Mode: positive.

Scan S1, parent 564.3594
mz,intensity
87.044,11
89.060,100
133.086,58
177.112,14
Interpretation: C24H50O13, seen as [M+NH4]+. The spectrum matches dodecaethylene glycol, OCCOCCOCCOCCOCCOCCOCCOCCOCCOCCOCCOCCO (MSI level 2). tR 4.4 min.
Fragment ions: 177.112 C8H17O4+ | 89.060 C4H9O2+ | 87.044 C4H7O2+

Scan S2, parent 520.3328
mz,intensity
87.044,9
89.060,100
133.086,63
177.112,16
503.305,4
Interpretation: [M+NH4]+, C22H46O12, OCCOCCOCCOCCOCCOCCOCCOCCOCCOCCOCCO, undecaethylene glycol [level 2]. tR 4.4 min.
Fragment ions: 503.305 C22H47O12+ (loss of NH3) | 177.112 C8H17O4+ | 89.060 C4H9O2+ | 87.044 C4H7O2+

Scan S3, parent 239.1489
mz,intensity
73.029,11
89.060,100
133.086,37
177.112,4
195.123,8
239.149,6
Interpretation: Ion formula C10H23O6+; adduct and structure open. Possibly formed in the source. (p = 1.00). tR 4.4 min.
Fragment ions: 239.149 C10H23O6+ precursor | 195.123 C8H19O5+ (loss of C2H4O) | 177.112 C8H17O4+ (loss of C2H6O2) | 89.060 C4H9O2+ | 73.029 C3H5O2+

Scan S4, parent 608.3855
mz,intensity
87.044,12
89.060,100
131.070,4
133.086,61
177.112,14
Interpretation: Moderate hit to HO-PEG13-OH, OCCOCCOCCOCCOCCOCCOCCOCCOCCOCCOCCOCCOCCO; C26H54O14 as [M+NH4]+. The formula is firmer than the structure. tR 4.5 min.
Fragment ions: 177.112 C8H17O4+ | 89.060 C4H9O2+ | 87.044 C4H7O2+

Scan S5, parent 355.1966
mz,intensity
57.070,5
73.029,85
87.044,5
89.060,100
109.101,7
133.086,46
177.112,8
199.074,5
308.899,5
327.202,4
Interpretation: C15H31O9+; most likely C15H30O9 as [M+H]+. No structure assigned. (p = 0.97). tR 4.5 min.
Fragment ions: 327.202 C14H31O8+ (loss of CO) | 177.112 C8H17O4+ | 109.101 C8H13+ | 89.060 C4H9O2+ | 87.044 C4H7O2+ | 73.029 C3H5O2+ | 57.070 C4H9+
Possible structures for C15H30O9 [M+H]+ (probability): O=COCCOCCOCCOCCOCCOCCOCCO (in silico) (0.22) | none of these (0.78)

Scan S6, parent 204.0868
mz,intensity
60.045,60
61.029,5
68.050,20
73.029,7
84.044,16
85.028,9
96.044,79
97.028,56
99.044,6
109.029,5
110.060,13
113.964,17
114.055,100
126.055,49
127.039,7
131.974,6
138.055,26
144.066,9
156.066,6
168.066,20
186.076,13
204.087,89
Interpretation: Ion formula C8H14NO5+; adduct and structure open. Class: Organooxygen compounds. (p = 1.00). tR 4.5 min.
Fragment ions: 204.087 C8H14NO5+ precursor | 186.076 C8H12NO4+ (loss of H2O) | 168.066 C8H10NO3+ (loss of 2 H2O) | 156.066 C7H10NO3+ (loss of CH4O2) | 144.066 C6H10NO3+ (loss of C2H4O2) | 138.055 C7H8NO2+ (loss of CH6O3) | 127.039 C6H7O3+ (loss of C2H7NO2) | 126.055 C6H8NO2+ (loss of C2H6O3) | 114.055 C5H8NO2+ (loss of C3H6O3) | 110.060 C6H8NO+ (loss of C2H6O4) | 109.029 C6H5O2+ (loss of C2H9NO3) | 99.044 C5H7O2+ | 97.028 C5H5O2+ | 96.044 C5H6NO+ | 85.028 C4H5O2+ | 84.044 C4H6NO+ | 73.029 C3H5O2+ | 68.050 C4H6N+ | 61.029 C2H5O2+ | 60.045 C2H6NO+

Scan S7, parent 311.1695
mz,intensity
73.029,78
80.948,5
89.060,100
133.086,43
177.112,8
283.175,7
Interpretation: C13H27O8+; most likely C13H26O8 as [M+H]+. No structure assigned. (p = 0.98). tR 4.5 min.
Fragment ions: 283.175 C12H27O7+ (loss of CO) | 177.112 C8H17O4+ | 89.060 C4H9O2+ | 73.029 C3H5O2+
Possible structures for C13H26O8 [M+H]+ (probability): O=COCCOCCOCCOCCOCCOCCO (0.58) | O=C(O)CCOCCOCCOCCOCCOCCO (0.03) | none of these (0.39)

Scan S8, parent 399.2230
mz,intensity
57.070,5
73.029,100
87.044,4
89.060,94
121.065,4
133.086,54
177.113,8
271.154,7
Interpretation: C17H35O10+; most likely C17H34O10 as [M+H]+. No structure assigned. (p = 0.93). tR 4.5 min.
Fragment ions: 271.154 C14H23O5+ | 177.113 C8H17O4+ | 121.065 C8H9O+ | 89.060 C4H9O2+ | 87.044 C4H7O2+ | 73.029 C3H5O2+ | 57.070 C4H9+
Possible structures for C17H34O10 [M+H]+ (probability): O=COCCOCCOCCOCCOCCOCCOCCOCCO (in silico) (0.17) | O=C(O)CCOCCOCCOCCOCCOCCOCCOCCO (0.15) | none of these (0.68)

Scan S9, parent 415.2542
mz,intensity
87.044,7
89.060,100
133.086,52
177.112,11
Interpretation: C18H38O10, [M+H]+: Nonaethylene glycol or an isomer (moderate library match). OCCOCCOCCOCCOCCOCCOCCOCCOCCO. tR 4.5 min.
Fragment ions: 177.112 C8H17O4+ | 89.060 C4H9O2+ | 87.044 C4H7O2+

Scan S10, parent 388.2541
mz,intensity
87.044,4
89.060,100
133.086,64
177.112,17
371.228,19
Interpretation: Octaethylene glycol, OCCOCCOCCOCCOCCOCCOCCOCCO; C16H34O9, [M+NH4]+. No standard was run. Class: Organooxygen compounds. (p = 0.90). tR 4.5 min.
Fragment ions: 371.228 C16H35O9+ (loss of NH3) | 177.112 C8H17O4+ | 89.060 C4H9O2+ | 87.044 C4H7O2+
Possible structures for C16H34O9 [M+NH4]+ (probability): Octaethylene glycol, OCCOCCOCCOCCOCCOCCOCCOCCO (0.90) | none of these (0.10)

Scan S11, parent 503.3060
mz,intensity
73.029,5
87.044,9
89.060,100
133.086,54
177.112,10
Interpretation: Level 2: undecaethylene glycol | C22H46O12 | [M+H]+ | OCCOCCOCCOCCOCCOCCOCCOCCOCCOCCOCCO. tR 4.5 min.
Fragment ions: 177.112 C8H17O4+ | 89.060 C4H9O2+ | 87.044 C4H7O2+

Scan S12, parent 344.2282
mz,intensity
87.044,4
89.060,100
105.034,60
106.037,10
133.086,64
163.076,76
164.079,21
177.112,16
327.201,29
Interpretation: heptaethylene glycol, OCCOCCOCCOCCOCCOCCOCCO or a close isomer (C14H30O8, [M+NH4]+). Class: Organooxygen compounds. (p = 0.98). tR 4.5 min.
Fragment ions: 327.201 C14H31O8+ (loss of NH3) | 177.112 C8H17O4+ | 163.076 C10H11O2+ | 105.034 C7H5O+ | 89.060 C4H9O2+ | 87.044 C4H7O2+
Possible structures for C14H30O8 [M+NH4]+ (probability): heptaethylene glycol, OCCOCCOCCOCCOCCOCCOCCO (0.44) | none of these (0.56)

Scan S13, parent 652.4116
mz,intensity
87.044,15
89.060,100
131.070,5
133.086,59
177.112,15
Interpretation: Tentative: HO-PEG14-OH (C28H58O15, [M+NH4]+), OCCOCCOCCOCCOCCOCCOCCOCCOCCOCCOCCOCCOCCOCCO, or a close isomer. tR 4.6 min.
Fragment ions: 177.112 C8H17O4+ | 131.070 C6H11O3+ | 89.060 C4H9O2+ | 87.044 C4H7O2+

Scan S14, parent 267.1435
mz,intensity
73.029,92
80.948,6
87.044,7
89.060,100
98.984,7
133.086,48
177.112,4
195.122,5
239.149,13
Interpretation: C11H23O7+; most likely C11H22O7 as [M+H]+. No structure assigned. (p = 0.98). tR 4.6 min.
Fragment ions: 239.149 C10H23O6+ (loss of CO) | 195.122 C8H19O5+ (loss of C3H4O2) | 177.112 C8H17O4+ (loss of C3H6O3) | 89.060 C4H9O2+ | 87.044 C4H7O2+ | 73.029 C3H5O2+
Possible structures for C11H22O7 [M+H]+ (probability): O=COCCOCCOCCOCCOCCO (in silico) (0.21) | none of these (0.79)

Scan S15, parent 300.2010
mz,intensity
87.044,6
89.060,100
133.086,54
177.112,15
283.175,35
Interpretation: Hexaethylene glycol, OCCOCCOCCOCCOCCOCCO; C12H26O7, [M+NH4]+. No standard was run. (p = 0.95). tR 4.6 min.
Fragment ions: 283.175 C12H27O7+ (loss of NH3) | 89.060 C4H9O2+ | 87.044 C4H7O2+
Possible structures for C12H26O7 [M+NH4]+ (probability): Hexaethylene glycol, OCCOCCOCCOCCOCCOCCO (0.95) | none of these (0.05)

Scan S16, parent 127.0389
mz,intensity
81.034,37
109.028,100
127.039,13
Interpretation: Ion formula C6H7O3+; adduct and structure open. (p = 1.00). tR 4.6 min.
Fragment ions: 127.039 C6H7O3+ precursor | 109.028 C6H5O2+ (loss of H2O) | 81.034 C5H5O+ (loss of CH2O2)

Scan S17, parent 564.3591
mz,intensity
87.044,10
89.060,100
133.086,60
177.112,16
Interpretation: Neutral formula C24H50O13 ([M+NH4]+); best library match dodecaethylene glycol, SMILES OCCOCCOCCOCCOCCOCCOCCOCCOCCOCCOCCOCCO. tR 4.6 min.
Fragment ions: 177.112 C8H17O4+ | 89.060 C4H9O2+ | 87.044 C4H7O2+

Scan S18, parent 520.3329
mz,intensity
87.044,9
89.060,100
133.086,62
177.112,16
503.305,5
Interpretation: Putatively undecaethylene glycol (C22H46O12, [M+NH4]+): OCCOCCOCCOCCOCCOCCOCCOCCOCCOCCOCCO No standard was run, so an isomer is possible. tR 4.6 min.
Fragment ions: 503.305 C22H47O12+ (loss of NH3) | 177.112 C8H17O4+ | 89.060 C4H9O2+ | 87.044 C4H7O2+

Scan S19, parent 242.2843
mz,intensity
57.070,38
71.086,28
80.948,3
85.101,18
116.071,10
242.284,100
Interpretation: Ion formula C16H36N+; adduct and structure open. (p = 1.00). tR 4.6 min.
Fragment ions: 242.284 C16H36N+ precursor | 85.101 C6H13+ | 71.086 C5H11+ | 57.070 C4H9+

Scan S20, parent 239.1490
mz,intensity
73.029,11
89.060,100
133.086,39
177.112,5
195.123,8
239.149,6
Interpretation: Ion formula C10H23O6+; adduct and structure open. Possibly formed in the source. (p = 1.00). tR 4.6 min.
Fragment ions: 239.149 C10H23O6+ precursor | 195.123 C8H19O5+ (loss of C2H4O) | 177.112 C8H17O4+ (loss of C2H6O2) | 89.060 C4H9O2+ | 73.029 C3H5O2+

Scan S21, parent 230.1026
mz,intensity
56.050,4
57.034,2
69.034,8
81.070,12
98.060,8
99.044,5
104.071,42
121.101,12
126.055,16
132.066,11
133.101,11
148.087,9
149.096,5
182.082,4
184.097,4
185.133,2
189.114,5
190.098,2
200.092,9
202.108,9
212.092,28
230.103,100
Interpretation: Ion formula C10H16NO5+; adduct and structure open. (p = 0.99). tR 4.6 min.
Fragment ions: 230.103 C10H16NO5+ precursor | 212.092 C10H14NO4+ (loss of H2O) | 202.108 C9H16NO4+ (loss of CO) | 200.092 C9H14NO4+ (loss of CH2O) | 184.097 C9H14NO3+ (loss of CH2O2) | 182.082 C9H12NO3+ (loss of CH4O2) | 132.066 C5H10NO3+ (loss of C5H6O2) | 126.055 C6H8NO2+ | 121.101 C9H13+ | 104.071 C4H10NO2+ | 99.044 C5H7O2+ | 98.060 C5H8NO+ | 81.070 C6H9+ | 69.034 C4H5O+ | 57.034 C3H5O+ | 56.050 C3H6N+

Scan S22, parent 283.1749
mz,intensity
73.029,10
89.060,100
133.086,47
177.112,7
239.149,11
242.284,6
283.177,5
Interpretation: C12H26O7, seen as [M+H]+. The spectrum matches Hexaethylene glycol, C(COCCOCCOCCO)OCCOCCO (MSI level 2). tR 4.6 min.
Fragment ions: 283.177 C12H27O7+ precursor | 239.149 C10H23O6+ (loss of C2H4O) | 177.112 C8H17O4+ | 89.060 C4H9O2+

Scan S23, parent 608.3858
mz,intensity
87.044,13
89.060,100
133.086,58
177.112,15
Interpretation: C26H54O14, [M+NH4]+: HO-PEG13-OH or an isomer (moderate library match). OCCOCCOCCOCCOCCOCCOCCOCCOCCOCCOCCOCCOCCO. tR 4.6 min.
Fragment ions: 177.112 C8H17O4+ | 89.060 C4H9O2+ | 87.044 C4H7O2+

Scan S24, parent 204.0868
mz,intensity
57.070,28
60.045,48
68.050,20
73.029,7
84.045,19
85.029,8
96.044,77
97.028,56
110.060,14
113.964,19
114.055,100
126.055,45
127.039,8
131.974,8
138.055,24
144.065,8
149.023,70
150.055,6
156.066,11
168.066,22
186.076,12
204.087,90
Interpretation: Ion formula C8H14NO5+; adduct and structure open. (p = 1.00). tR 4.6 min.
Fragment ions: 204.087 C8H14NO5+ precursor | 186.076 C8H12NO4+ (loss of H2O) | 168.066 C8H10NO3+ (loss of 2 H2O) | 156.066 C7H10NO3+ (loss of CH4O2) | 150.055 C8H8NO2+ (loss of 3 H2O) | 144.065 C6H10NO3+ (loss of C2H4O2) | 138.055 C7H8NO2+ (loss of CH6O3) | 127.039 C6H7O3+ (loss of C2H7NO2) | 126.055 C6H8NO2+ (loss of C2H6O3) | 114.055 C5H8NO2+ (loss of C3H6O3) | 110.060 C6H8NO+ (loss of C2H6O4) | 97.028 C5H5O2+ | 96.044 C5H6NO+ | 85.029 C4H5O2+ | 84.045 C4H6NO+ | 73.029 C3H5O2+ | 68.050 C4H6N+ | 60.045 C2H6NO+ | 57.070 C4H9+

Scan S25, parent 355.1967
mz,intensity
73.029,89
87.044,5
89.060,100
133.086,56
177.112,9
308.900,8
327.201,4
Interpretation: C15H31O9+; most likely C15H30O9 as [M+H]+. No structure assigned. (p = 0.98). tR 4.7 min.
Fragment ions: 327.201 C14H31O8+ (loss of CO) | 177.112 C8H17O4+ | 89.060 C4H9O2+ | 87.044 C4H7O2+ | 73.029 C3H5O2+
Possible structures for C15H30O9 [M+H]+ (probability): O=COCCOCCOCCOCCOCCOCCOCCO (in silico) (0.22) | none of these (0.78)

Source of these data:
Source given for the study: environmental samples
Acquired on: Q Exactive
Preparation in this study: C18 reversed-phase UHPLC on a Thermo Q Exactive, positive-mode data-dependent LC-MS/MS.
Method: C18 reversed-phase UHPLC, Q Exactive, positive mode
Study: EMP 500 Metabolomics
MassIVE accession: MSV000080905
